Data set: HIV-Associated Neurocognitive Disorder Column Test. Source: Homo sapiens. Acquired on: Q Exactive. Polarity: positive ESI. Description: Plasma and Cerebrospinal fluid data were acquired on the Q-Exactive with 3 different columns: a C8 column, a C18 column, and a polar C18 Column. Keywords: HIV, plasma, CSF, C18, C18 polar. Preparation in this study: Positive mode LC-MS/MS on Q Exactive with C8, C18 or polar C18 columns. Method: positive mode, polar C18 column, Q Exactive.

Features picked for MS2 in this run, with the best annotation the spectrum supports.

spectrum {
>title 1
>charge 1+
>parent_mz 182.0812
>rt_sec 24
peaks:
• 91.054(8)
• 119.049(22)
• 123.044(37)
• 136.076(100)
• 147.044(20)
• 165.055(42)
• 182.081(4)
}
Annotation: Neutral formula C9H11NO3 ([M+H]+); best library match Tyrosine, SMILES NC(Cc1ccc(O)cc1)C(=O)O. Class: Organic acids and derivatives / Carboxylic acids and derivatives.
Peak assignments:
91.054 C7H7+ (C2H5NO3 lost)
119.049 C8H7O+ (CH5NO2 lost)
123.044 C7H7O2+ (C2H5NO lost)
136.076 C8H10NO+ (CH2O2 lost)
147.044 C9H7O2+ (H2O + NH3 lost)
165.055 C9H9O3+ (NH3 lost)
182.081 C9H12NO3+ precursor

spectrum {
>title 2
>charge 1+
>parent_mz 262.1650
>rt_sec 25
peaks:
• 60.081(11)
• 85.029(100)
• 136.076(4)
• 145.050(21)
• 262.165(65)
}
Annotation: CAR 5:0;O, C12H23NO5, [M+H]+; acylcarnitine by its class-specific fragments.
Peak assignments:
60.081 C3H10N+
85.029 C4H5O2+ (C8H19NO3 lost)
136.076 C8H10NO+ (C4H14O4 lost)
145.050 C6H9O4+ (C6H15NO lost)
262.165 C12H24NO5+ precursor

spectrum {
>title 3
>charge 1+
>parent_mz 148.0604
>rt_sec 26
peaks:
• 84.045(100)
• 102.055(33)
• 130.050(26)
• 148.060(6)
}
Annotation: [M+H]+ of glutamic acid (C5H9NO4); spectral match. NC(CCC(=O)O)C(=O)O. (Organic acids and derivatives / Carboxylic acids and derivatives).
Peak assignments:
84.045 C4H6NO+ (CH2O2 + H2O lost)
102.055 C4H8NO2+ (CH2O2 lost)
130.050 C5H8NO3+ (H2O lost)
148.060 C5H10NO4+ precursor

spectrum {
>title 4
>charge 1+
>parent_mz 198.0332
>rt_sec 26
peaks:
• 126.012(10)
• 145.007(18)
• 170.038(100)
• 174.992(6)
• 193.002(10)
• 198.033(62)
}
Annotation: Ion formula C7H8N3O2S+; adduct and structure open. Class: Carboxylic acids and derivatives.
Peak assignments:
126.012 C4H4N3S+ (C3H4O2 lost)
145.007 C4H5N2O2S+ (C3H3N lost)
170.038 C6H8N3OS+ (CO lost)
198.033 C7H8N3O2S+ precursor

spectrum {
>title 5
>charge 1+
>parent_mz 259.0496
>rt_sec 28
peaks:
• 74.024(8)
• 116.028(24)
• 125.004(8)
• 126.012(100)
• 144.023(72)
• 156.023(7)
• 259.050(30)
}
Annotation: Likely formula C8H10N4O4S ([M+H]+, ion C8H11N4O4S+).
Candidates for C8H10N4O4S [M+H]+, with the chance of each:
20% CON=C(C(=O)NCC(=O)O)c1csc(N)n1 (in silico)
4% Nc1nc(C(C=O)=NOCC(N)C(=O)O)cs1
76% none of these
Peak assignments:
74.024 C2H4NO2+ (C6H7N3O2S lost)
116.028 C3H6N3S+ (C5H5NO4 lost)
126.012 C4H4N3S+ (C4H7NO4 lost)
144.023 C4H6N3OS+ (C4H5NO3 lost)
156.023 C5H6N3OS+ (C3H5NO3 lost)
259.050 C8H11N4O4S+ precursor

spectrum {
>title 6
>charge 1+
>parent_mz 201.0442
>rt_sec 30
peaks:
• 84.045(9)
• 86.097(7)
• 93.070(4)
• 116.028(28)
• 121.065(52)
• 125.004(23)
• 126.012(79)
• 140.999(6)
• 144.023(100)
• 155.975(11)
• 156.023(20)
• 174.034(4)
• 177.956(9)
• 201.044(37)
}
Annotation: Likely formula C6H8N4O2S ([M+H]+, ion C6H9N4O2S+).
Candidates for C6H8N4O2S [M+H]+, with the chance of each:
51% 2-(2-amino-1,3-thiazol-4-yl)-2-methoxyiminoacetamide, CON=C(C(N)=O)c1csc(N)n1
49% none of these
Peak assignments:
84.045 C4H6NO+ (C2H3N3OS lost)
116.028 C3H6N3S+ (C3H3NO2 lost)
125.004 C4H3N3S+•
126.012 C4H4N3S+ (C2H5NO2 lost)
144.023 C4H6N3OS+ (C2H3NO lost)
156.023 C5H6N3OS+ (CH3NO lost)
174.034 C5H8N3O2S+ (HCN lost)
201.044 C6H9N4O2S+ precursor

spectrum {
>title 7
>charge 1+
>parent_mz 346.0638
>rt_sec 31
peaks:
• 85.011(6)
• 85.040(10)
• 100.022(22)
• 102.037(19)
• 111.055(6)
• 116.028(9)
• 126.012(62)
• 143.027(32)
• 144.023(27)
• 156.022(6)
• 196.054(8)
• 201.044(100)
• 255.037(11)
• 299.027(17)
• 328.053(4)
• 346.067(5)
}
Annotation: Likely formula C11H15N5O4S2 ([M+H]+, ion C11H16N5O4S2+). Class: Carboxylic acids and derivatives.
Candidates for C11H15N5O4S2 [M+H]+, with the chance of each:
18% CON=C(C(=O)NCC1NC(C(=O)O)CS1)c1csc(N)n1 (in silico)
82% none of these
Peak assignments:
85.011 C4H5S+
85.040 C3H5N2O+
100.022 C4H6NS+
102.037 C4H8NS+
111.055 C5H7N2O+
116.028 C3H6N3S+
126.012 C4H4N3S+
143.027 C5H7N2OS+
144.023 C4H6N3OS+
156.022 C5H6N3OS+ (C6H10N2O3S lost)
196.054 C8H10N3OS+ (C3H6N2O3S lost)
201.044 C6H9N4O2S+ (C5H7NO2S lost)
255.037 C9H11N4OS2+ (C2H5NO3 lost)
299.027 C10H11N4O3S2+ (CH5NO lost)
328.053 C11H14N5O3S2+ (H2O lost)
346.067 C11H16N5O4S2+ precursor

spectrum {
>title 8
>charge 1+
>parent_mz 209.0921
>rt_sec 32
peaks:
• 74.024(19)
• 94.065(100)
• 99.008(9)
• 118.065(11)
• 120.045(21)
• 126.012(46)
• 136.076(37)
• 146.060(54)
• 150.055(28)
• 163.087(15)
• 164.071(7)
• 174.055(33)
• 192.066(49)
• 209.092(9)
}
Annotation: Kynurenine, C10H12N2O3, [M+H]+, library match (level 2). SMILES Nc1ccccc1C(=O)CC(N)C(=O)O. (Organooxygen compounds).
Peak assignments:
74.024 C2H4NO2+ (C8H9NO lost)
94.065 C6H8N+ (C4H5NO3 lost)
99.008 C4H3O3+ (C6H10N2 lost)
118.065 C8H8N+ (C2H5NO3 lost)
120.045 C7H6NO+ (C3H7NO2 lost)
136.076 C8H10NO+ (C2H3NO2 lost)
146.060 C9H8NO+ (CH5NO2 lost)
150.055 C8H8NO2+ (C2H5NO lost)
163.087 C9H11N2O+ (CH2O2 lost)
164.071 C9H10NO2+ (CH3NO lost)
174.055 C10H8NO2+ (H2O + NH3 lost)
192.066 C10H10NO3+ (NH3 lost)
209.092 C10H13N2O3+ precursor

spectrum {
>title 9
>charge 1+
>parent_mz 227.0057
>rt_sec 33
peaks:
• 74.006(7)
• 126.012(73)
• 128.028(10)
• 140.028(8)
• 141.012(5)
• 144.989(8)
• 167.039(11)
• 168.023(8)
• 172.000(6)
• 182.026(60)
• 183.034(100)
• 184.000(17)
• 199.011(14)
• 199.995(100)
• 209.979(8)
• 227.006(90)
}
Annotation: Ion formula C7H7N4OS2+; adduct and structure open.
Peak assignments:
74.006 C2H4NS+ (C5H3N3OS lost)
126.012 C4H4N3S+ (C3H3NOS lost)
128.028 C4H6N3S+ (C3HNOS lost)
140.028 C5H6N3S+ (C2HNOS lost)
141.012 C5H5N2OS+ (C2H2N2S lost)
144.989 C4H5N2S2+ (C3H2N2O lost)
167.039 C6H7N4S+ (COS lost)
168.023 C6H6N3OS+ (CHNS lost)
172.000 C5H6N3S2+ (C2HNO lost)
182.026 C6H6N4OS+•
183.034 C6H7N4OS+ (CS lost)
184.000 C6H6N3S2+ (HNCO lost)
199.011 C6H7N4S2+ (CO lost)
199.995 C6H6N3OS2+ (HCN lost)
209.979 C7H4N3OS2+ (NH3 lost)
227.006 C7H7N4OS2+ precursor

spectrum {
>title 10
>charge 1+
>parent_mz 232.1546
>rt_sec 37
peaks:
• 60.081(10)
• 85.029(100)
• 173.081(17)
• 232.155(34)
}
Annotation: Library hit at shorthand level: CAR 4:0 | C11H22NO4 | [M]+. Branching and the place of the chain on the backbone are not determined. Belongs to acylcarnitine.
Peak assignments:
60.081 C3H10N+ (C8H12O4 lost)
85.029 C4H5O2+ (C7H17NO2 lost)
173.081 C8H13O4+ (C3H9N lost)
232.155 C11H22NO4+ precursor

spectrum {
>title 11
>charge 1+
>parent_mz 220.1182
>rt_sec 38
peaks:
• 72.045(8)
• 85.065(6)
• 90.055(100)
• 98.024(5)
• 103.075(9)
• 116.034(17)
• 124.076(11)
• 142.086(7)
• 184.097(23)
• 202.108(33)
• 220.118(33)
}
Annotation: Putatively pantothenic acid (C9H17NO5, [M+H]+): CC(C)(CO)C(O)C(=O)NCCC(=O)O No standard was run, so an isomer is possible. Class: Organooxygen compounds.
Peak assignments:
72.045 C3H6NO+ (C6H12O4 lost)
85.065 C5H9O+ (C4H9NO4 lost)
90.055 C3H8NO2+ (C6H10O3 lost)
98.024 C4H4NO2+ (C5H14O3 lost)
103.075 C5H11O2+ (C4H7NO3 lost)
116.034 C4H6NO3+ (C5H12O2 lost)
124.076 C7H10NO+ (C2H8O4 lost)
142.086 C7H12NO2+ (C2H6O3 lost)
184.097 C9H14NO3+ (2 H2O lost)
202.108 C9H16NO4+ (H2O lost)
220.118 C9H18NO5+ precursor

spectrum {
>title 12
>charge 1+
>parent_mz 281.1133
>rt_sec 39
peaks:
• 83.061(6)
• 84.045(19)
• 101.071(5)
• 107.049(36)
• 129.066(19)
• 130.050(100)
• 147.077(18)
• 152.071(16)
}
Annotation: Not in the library, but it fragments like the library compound (NC(=O)CCC(NC(=O)CCc1ccccc1)C(=O)O) offset by +1.9793 = +O -CH2. So [M+H]+ of C13H16N2O5.
Peak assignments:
83.061 C4H7N2+ (C9H10O5 lost)
84.045 C4H6NO+ (C9H11NO4 lost)
101.071 C4H9N2O+ (C9H8O4 lost)
107.049 C7H7O+ (C6H10N2O4 lost)
129.066 C5H9N2O2+ (C8H8O3 lost)
130.050 C5H8NO3+ (C8H9NO2 lost)
147.077 C5H11N2O3+ (C8H6O2 lost)
152.071 C8H10NO2+ (C5H7NO3 lost)

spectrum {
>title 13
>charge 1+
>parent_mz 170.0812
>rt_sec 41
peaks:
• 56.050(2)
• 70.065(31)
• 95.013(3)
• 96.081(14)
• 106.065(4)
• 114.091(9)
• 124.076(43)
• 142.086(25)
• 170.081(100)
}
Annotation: Ion formula C8H12NO3+; adduct and structure open.
Candidates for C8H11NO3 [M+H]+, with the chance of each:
13% CC1OC(=O)C2CCCN2C1=O
87% none of these
Peak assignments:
56.050 C3H6N+ (C5H6O3 lost)
70.065 C4H8N+ (C4H4O3 lost)
95.013 C5H3O2+ (C3H9NO lost)
96.081 C6H10N+ (C2H2O3 lost)
106.065 C7H8N+ (CH2O2 + H2O lost)
114.091 C6H12NO+ (C2O2 lost)
124.076 C7H10NO+ (CH2O2 lost)
142.086 C7H12NO2+ (CO lost)
170.081 C8H12NO3+ precursor

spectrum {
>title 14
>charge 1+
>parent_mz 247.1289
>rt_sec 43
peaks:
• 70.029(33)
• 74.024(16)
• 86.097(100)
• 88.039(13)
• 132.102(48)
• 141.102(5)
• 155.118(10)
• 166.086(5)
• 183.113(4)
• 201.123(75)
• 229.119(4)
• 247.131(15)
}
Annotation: Likely formula C10H18N2O5 ([M+H]+, ion C10H19N2O5+).
Candidates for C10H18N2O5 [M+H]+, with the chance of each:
43% beta-Aspartylleucine, CC(C)CC(NC(=O)CC(N)C(=O)O)C(=O)O
3% Asp-Ile, CCC(C)C(NC(=O)C(N)CC(=O)O)C(=O)O
54% none of these
Peak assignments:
70.029 C3H4NO+ (C7H15NO4 lost)
74.024 C2H4NO2+ (C8H15NO3 lost)
86.097 C5H12N+ (C5H7NO5 lost)
88.039 C3H6NO2+ (C7H13NO3 lost)
132.102 C6H14NO2+ (C4H5NO3 lost)
141.102 C7H13N2O+ (C3H6O4 lost)
155.118 C8H15N2O+ (C2H4O4 lost)
166.086 C9H12NO2+ (CH7NO3 lost)
183.113 C9H15N2O2+ (CH2O2 + H2O lost)
201.123 C9H17N2O3+ (CH2O2 lost)
229.119 C10H17N2O4+ (H2O lost)
247.131 C10H19N2O5+ precursor

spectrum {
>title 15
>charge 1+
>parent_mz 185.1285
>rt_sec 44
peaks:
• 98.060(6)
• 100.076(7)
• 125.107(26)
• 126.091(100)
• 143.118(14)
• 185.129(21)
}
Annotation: Ion formula C9H17N2O2+; adduct and structure open. Class: Pyrrolidines.
Peak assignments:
98.060 C5H8NO+ (C4H9NO lost)
100.076 C5H10NO+ (C4H7NO lost)
125.107 C7H13N2+ (C2H4O2 lost)
126.091 C7H12NO+ (C2H5NO lost)
143.118 C7H15N2O+ (C2H2O lost)
185.129 C9H17N2O2+ precursor

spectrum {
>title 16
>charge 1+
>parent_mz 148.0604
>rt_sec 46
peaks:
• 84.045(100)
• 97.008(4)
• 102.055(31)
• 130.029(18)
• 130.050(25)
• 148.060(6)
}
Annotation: glutamic acid, C5H9NO4, [M+H]+, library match (level 2). SMILES NC(CCC(=O)O)C(=O)O. Compound class: Organic acids and derivatives > Carboxylic acids and derivatives.
Peak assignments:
84.045 C4H6NO+ (CH2O2 + H2O lost)
102.055 C4H8NO2+ (CH2O2 lost)
130.050 C5H8NO3+ (H2O lost)
148.060 C5H10NO4+ precursor

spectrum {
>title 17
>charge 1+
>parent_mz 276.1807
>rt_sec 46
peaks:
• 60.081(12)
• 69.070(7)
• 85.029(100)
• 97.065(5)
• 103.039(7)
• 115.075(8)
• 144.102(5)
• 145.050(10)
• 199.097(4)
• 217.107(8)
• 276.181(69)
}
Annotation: [M+H]+ of CAR 6:0;O, C13H25NO5 (rule-based lipid annotation).
Peak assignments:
60.081 C3H10N+
69.070 C5H9+
85.029 C4H5O2+ (C9H21NO3 lost)
97.065 C6H9O+ (C7H17NO4 lost)
103.039 C4H7O3+ (C9H19NO2 lost)
115.075 C6H11O2+ (C7H15NO3 lost)
144.102 C7H14NO2+ (C6H12O3 lost)
145.050 C6H9O4+ (C7H17NO lost)
199.097 C10H15O4+ (C3H11NO lost)
217.107 C10H17O5+ (C3H9N lost)
276.181 C13H26NO5+ precursor

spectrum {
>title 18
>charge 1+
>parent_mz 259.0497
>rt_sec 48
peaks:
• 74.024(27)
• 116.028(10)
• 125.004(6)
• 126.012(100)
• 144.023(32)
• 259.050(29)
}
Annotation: Likely formula C8H10N4O4S ([M+H]+, ion C8H11N4O4S+).
Candidates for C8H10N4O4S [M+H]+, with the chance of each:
20% CON=C(C(=O)NCC(=O)O)c1csc(N)n1 (in silico)
4% Nc1nc(C(C=O)=NOCC(N)C(=O)O)cs1
76% none of these
Peak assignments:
74.024 C2H4NO2+ (C6H7N3O2S lost)
116.028 C3H6N3S+ (C5H5NO4 lost)
126.012 C4H4N3S+ (C4H7NO4 lost)
144.023 C4H6N3OS+ (C4H5NO3 lost)
259.050 C8H11N4O4S+ precursor

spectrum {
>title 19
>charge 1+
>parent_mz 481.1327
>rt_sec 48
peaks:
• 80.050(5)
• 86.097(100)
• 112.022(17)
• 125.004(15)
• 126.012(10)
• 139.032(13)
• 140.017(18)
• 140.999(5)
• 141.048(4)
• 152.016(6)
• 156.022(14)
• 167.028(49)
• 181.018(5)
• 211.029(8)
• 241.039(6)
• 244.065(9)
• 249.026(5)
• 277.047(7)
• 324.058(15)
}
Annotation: Ion formula C19H25N6O5S2+; adduct and structure open. Class: Lactams.
Candidates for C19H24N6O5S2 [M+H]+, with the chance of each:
30% CON=C(C(=O)NC1C(=O)N2C(C(=O)[O-])C(C[N+]3(C)CCCC3)=CSC12)c1csc(N)n1
70% none of these
Peak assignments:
80.050 C5H6N+
86.097 C5H12N+
112.022 C5H6NS+
125.004 C4H3N3S+•
126.012 C4H4N3S+
139.032 C6H7N2S+
140.017 C6H6NOS+
141.048 C6H9N2S+
152.016 C7H6NOS+
156.022 C5H6N3OS+
167.028 C7H7N2OS+
181.018 C6H5N4OS+
277.047 C13H13N2OS2+
324.058 C12H14N5O2S2+ (C7H11NO3 lost)

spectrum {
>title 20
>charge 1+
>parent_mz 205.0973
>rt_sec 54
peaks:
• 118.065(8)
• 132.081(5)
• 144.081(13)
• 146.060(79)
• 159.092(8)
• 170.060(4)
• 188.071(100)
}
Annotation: [M+H]+, C11H12N2O2, NC(Cc1c[nH]c2ccccc12)C(=O)O, Tryptophan [level 2] Could also be O=C(O)CNCc1c[nH]c2ccccc12. Compound class: Organoheterocyclic compounds / Indoles and derivatives.
Peak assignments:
118.065 C8H8N+ (C3H5NO2 lost)
132.081 C9H10N+ (C2H3NO2 lost)
144.081 C10H10N+ (CH3NO2 lost)
146.060 C9H8NO+ (C2H5NO lost)
159.092 C10H11N2+ (CH2O2 lost)
170.060 C11H8NO+ (H2O + NH3 lost)
188.071 C11H10NO2+ (NH3 lost)

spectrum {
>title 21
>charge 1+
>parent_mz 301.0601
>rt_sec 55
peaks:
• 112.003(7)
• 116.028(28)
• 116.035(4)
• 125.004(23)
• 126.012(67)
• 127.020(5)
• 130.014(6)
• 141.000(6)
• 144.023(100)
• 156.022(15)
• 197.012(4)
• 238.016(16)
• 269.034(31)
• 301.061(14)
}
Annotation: Likely formula C10H12N4O5S ([M+H]+, ion C10H13N4O5S+).
Peak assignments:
112.003 C4H2NO3+ (C6H11N3O2S lost)
116.028 C3H6N3S+ (C7H7NO5 lost)
116.035 C4H6NO3+ (C6H7N3O2S lost)
125.004 C4H3N3S+•
126.012 C4H4N3S+ (C6H9NO5 lost)
130.014 C4H4NO4+ (C6H9N3OS lost)
141.000 C6H5O2S+ (C4H8N4O3 lost)
144.023 C4H6N3OS+ (C6H7NO4 lost)
156.022 C5H6N3OS+ (C5H7NO4 lost)
197.012 C6H5N4O2S+ (C4H8O3 lost)
238.016 C8H6N4O3S+•
269.034 C9H9N4O4S+ (CH4O lost)
301.061 C10H13N4O5S+ precursor

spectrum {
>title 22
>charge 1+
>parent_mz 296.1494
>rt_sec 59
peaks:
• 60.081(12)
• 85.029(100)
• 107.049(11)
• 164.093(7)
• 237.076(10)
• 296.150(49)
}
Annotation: Ion formula C15H22NO5+; adduct and structure open. Class: Fatty Acyls.
Peak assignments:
60.081 C3H10N+
85.029 C4H5O2+
107.049 C7H7O+ (C8H15NO4 lost)
237.076 C12H13O5+ (C3H9N lost)
296.150 C15H22NO5+ precursor
